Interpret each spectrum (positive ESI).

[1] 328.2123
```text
1. 81.0703 -> I=7 C6H9+
2. 85.0650 -> I=6 C5H9O+
3. 91.0543 -> I=14 C7H7+
4. 93.0700 -> I=66 C7H9+
5. 97.1014 -> I=6 C7H13+
6. 99.0442 -> I=100 C5H7O2+
7. 99.0806 -> I=6 C6H11O+
8. 107.0856 -> I=21 C8H11+
9. 111.0806 -> I=17 C7H11O+
10. 119.0858 -> I=6 C9H11+
11. 125.0962 -> I=17 C8H13O+
12. 137.0960 -> I=5 C9H13O+
13. 143.1068 -> I=52 C8H15O2+
14. 151.1116 -> I=5 C10H15O+
15. 183.1021 -> I=7 C10H15O3+
16. 205.1228 -> I=6
17. 293.2112 -> I=6
18. 311.1858 -> I=14 C17H27O5+ loss of NH3
```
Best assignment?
Composition C17H30NO5+; not identified further. Retention 557 s.

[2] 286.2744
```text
1. 81.0702 -> I=7 C6H9+
2. 95.0493 -> I=5 C6H7O+
3. 95.0857 -> I=6 C7H11+
4. 109.1014 -> I=5 C8H13+
5. 123.1168 -> I=6 C9H15+
6. 125.0963 -> I=10 C8H13O+
7. 133.1014 -> I=5 C10H13+
8. 142.1229 -> I=100 C8H16NO+
9. 151.1122 -> I=18 C10H15O+
10. 153.0912 -> I=66
11. 174.1492 -> I=15 C9H20NO2+
12. 191.1436 -> I=6
13. 226.1248 -> I=5
14. 237.1492 -> I=12
15. 241.2355 -> I=6
16. 251.2003 -> I=6
17. 254.1294 -> I=5
18. 269.1759 -> I=24
```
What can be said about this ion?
Composition C17H36NO2+; not identified further. Retention 557 s.

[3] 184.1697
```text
1. 83.0856 -> I=1
2. 86.0966 -> I=1
3. 110.0964 -> I=1 C7H12N+ loss of C4H10O
4. 113.1073 -> I=1
5. 128.1071 -> I=17 C7H14NO+ loss of C4H8
6. 128.1435 -> I=10 C8H18N+ loss of C3H4O
7. 130.1592 -> I=21 C8H20N+ loss of C3H2O
8. 184.1698 -> I=100 C11H22NO+ precursor
```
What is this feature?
Ion C11H22NO+, likely [M+H]+ of C11H21NO; structure open. Retention 557 s.
Structure candidates for C11H21NO [M+H]+, most likely first: 0.14 N,N-dibutylprop-2-enamide, C=CC(=O)N(CCCC)CCCC; 0.86 something else

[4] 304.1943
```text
1. 95.0856 -> I=7 C7H11+
2. 109.1013 -> I=5 C8H13+
3. 113.0598 -> I=42 C6H9O2+
4. 119.0857 -> I=4 C9H11+
5. 121.1014 -> I=4
6. 133.1013 -> I=3
7. 135.1171 -> I=3
8. 147.1163 -> I=5 C11H15+
9. 161.1328 -> I=8 C12H17+
10. 163.1482 -> I=6 C12H19+
11. 203.1798 -> I=25 C15H23+
12. 205.1948 -> I=6 C15H25+ loss of H5NO3S
13. 221.1904 -> I=7 C15H25O+ loss of H5NO2S
14. 227.1842 -> I=4
15. 256.2635 -> I=11
16. 269.1566 -> I=12 C15H25O2S+ loss of H2O + NH3
17. 286.2527 -> I=5
18. 287.1677 -> I=100 C15H27O3S+ loss of NH3
```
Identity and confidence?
Composition C15H30NO3S+; not identified further. Retention 559 s.

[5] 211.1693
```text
1. 81.0701 -> I=60 C6H9+
2. 83.0858 -> I=31 C6H11+
3. 93.0700 -> I=25 C7H9+
4. 95.0856 -> I=100 C7H11+
5. 97.1012 -> I=23 C7H13+
6. 105.0335 -> I=31
7. 105.0703 -> I=18 C8H9+
8. 107.0857 -> I=17 C8H11+
9. 109.1013 -> I=56 C8H13+
10. 119.0857 -> I=33
11. 133.1013 -> I=47 C10H13+ loss of C3H10O2
12. 135.1170 -> I=24 C10H15+ loss of C3H8O2
13. 137.1328 -> I=31 C10H17+ loss of C3H6O2
14. 147.1168 -> I=23 C11H15+ loss of C2H8O2
15. 149.0600 -> I=52
16. 175.1484 -> I=76 C13H19+ loss of 2 H2O
17. 193.1590 -> I=20 C13H21O+ loss of H2O
18. 211.1696 -> I=68 C13H23O2+ precursor
```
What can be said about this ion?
Composition C13H23O2+; not identified further. Retention 566 s.

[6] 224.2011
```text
1. 81.0701 -> I=91 C6H9+
2. 93.0701 -> I=84 C7H9+
3. 95.0857 -> I=100 C7H11+
4. 107.0854 -> I=39 C8H11+
5. 109.1013 -> I=73 C8H13+
6. 113.9637 -> I=73
7. 119.0857 -> I=38 C9H11+
8. 123.1169 -> I=61 C9H15+
9. 133.1015 -> I=53
10. 141.9589 -> I=52
11. 150.0267 -> I=49
12. 155.9749 -> I=51
13. 159.9695 -> I=40
14. 165.0547 -> I=90
15. 189.1640 -> I=91 C14H21+ loss of H2O + NH3
16. 200.9721 -> I=56
17. 207.1737 -> I=43 C14H23O+ loss of NH3
18. 224.2010 -> I=70 C14H26NO+ precursor
```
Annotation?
Composition C14H26NO+; not identified further. This ion alone may not settle the call. Retention 569 s.

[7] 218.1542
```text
1. 118.0651 -> I=3
2. 119.0493 -> I=100 C8H7O+ loss of C6H13N
3. 146.0965 -> I=4
4. 164.1073 -> I=35 C10H14NO+ loss of C4H6
5. 218.1542 -> I=98 C14H20NO+ precursor
```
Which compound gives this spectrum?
Ion C14H20NO+, likely [M+H]+ of C14H19NO; structure open. Retention 569 s.

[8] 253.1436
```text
1. 98.9843 -> I=21
2. 105.0336 -> I=84 C7H5O+
3. 131.1068 -> I=3
4. 153.0912 -> I=4 C9H13O2+
5. 163.0756 -> I=100 C10H11O2+ loss of C4H10O2
6. 235.1696 -> I=3
```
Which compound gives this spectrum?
Ion C14H21O4+, likely [M+H]+ of C14H20O4; structure open. Likely class: Benzene and substituted derivatives. Retention 570 s.
Structure candidates for C14H20O4 [M+H]+, most likely first: 0.09 1-(1-methoxypropan-2-yloxy)propan-2-yl benzoate, COCC(C)OCC(C)OC(=O)c1ccccc1; 0.07 3-(3-methoxypropoxy)propyl benzoate, COCCCOCCCOC(=O)c1ccccc1; 0.05 2-(2-methoxypropoxy)propyl benzoate, COC(C)COC(C)COC(=O)c1ccccc1; 0.79 something else

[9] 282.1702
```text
1. 81.0700 -> I=12 C6H9+
2. 83.0857 -> I=26 C6H11+
3. 93.0701 -> I=14 C7H9+
4. 97.1014 -> I=62 C7H13+
5. 107.0859 -> I=29 C8H11+
6. 109.1014 -> I=15 C8H13+
7. 125.0962 -> I=88 C8H13O+
8. 135.0807 -> I=18 C9H11O+
9. 153.0907 -> I=11 C9H13O2+
10. 171.1018 -> I=50 C9H15O3+
11. 179.1432 -> I=14 C12H19O+
12. 189.1124 -> I=100 C9H17O4+ loss of C6H7N
13. 219.1751 -> I=15
14. 237.1846 -> I=23
15. 247.1336 -> I=13 C15H19O3+ loss of H2O + NH3
16. 247.1696 -> I=24
17. 265.1440 -> I=63 C15H21O4+ loss of NH3
18. 265.1804 -> I=15
```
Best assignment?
Ion C15H24NO4+, likely [M+NH4]+ of C15H20O4; structure open. Retention 572 s.

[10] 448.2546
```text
1. 93.0701 -> I=4 C7H9+
2. 95.0854 -> I=5 C7H11+
3. 99.0439 -> I=7 C5H7O2+
4. 101.0599 -> I=5 C5H9O2+
5. 109.1012 -> I=4 C8H13+
6. 111.0439 -> I=20 C6H7O2+
7. 111.0803 -> I=5 C7H11O+
8. 127.0755 -> I=6 C7H11O2+
9. 129.0548 -> I=8 C6H9O3+
10. 145.1013 -> I=4 C11H13+
11. 153.0914 -> I=4 C9H13O2+
12. 155.0705 -> I=42 C8H11O3+
13. 173.0810 -> I=47 C8H13O4+
14. 179.1069 -> I=7 C11H15O2+
15. 183.1014 -> I=5 C10H15O3+
16. 217.1071 -> I=40 C10H17O5+
17. 413.2335 -> I=4
18. 431.2276 -> I=100 C21H35O9+ loss of NH3
```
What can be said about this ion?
Ion C21H38NO9+, likely [M+NH4]+ of C21H34O9; structure open. Retention 573 s.

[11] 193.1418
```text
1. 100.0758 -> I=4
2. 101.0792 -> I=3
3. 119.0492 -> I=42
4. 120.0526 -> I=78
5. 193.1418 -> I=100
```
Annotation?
No annotation. Retention 574 s.

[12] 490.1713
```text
1. 149.0233 -> I=37 C8H5O3+
2. 193.0494 -> I=34 C10H9O4+
3. 341.0656 -> I=3
4. 385.0918 -> I=11 C20H17O8+
5. 403.1024 -> I=24 C20H19O9+ loss of C4H9NO
6. 429.1180 -> I=51 C22H21O9+ loss of C2H7NO
7. 473.1443 -> I=100 C24H25O10+ loss of NH3
```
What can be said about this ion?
Ion C24H28NO10+, likely [M+NH4]+ of C24H24O10; structure open. Likely class: Carboxylic acids and derivatives. Retention 574 s.
Structure candidates for C24H24O10 [M+NH4]+, most likely first: 0.22 O=C1OCCOCCOC(=O)c2ccc(cc2)C(=O)OCCOCCOC(=O)c2ccc1cc2; 0.13 O=C1OCCOCCOC(=O)c2cccc(c2)C(=O)OCCOCCOC(=O)c2cccc1c2; 0.05 O=C1OCCOCCOC(=O)c2ccccc2C(=O)OCCOCCOC(=O)c2ccccc21; 0.60 something else

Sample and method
Source given for the study: environmental samples
MS platform: Q Exactive
Sample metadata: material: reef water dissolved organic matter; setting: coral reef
Dataset: Moorea2021 Diel PearlJam Recharge
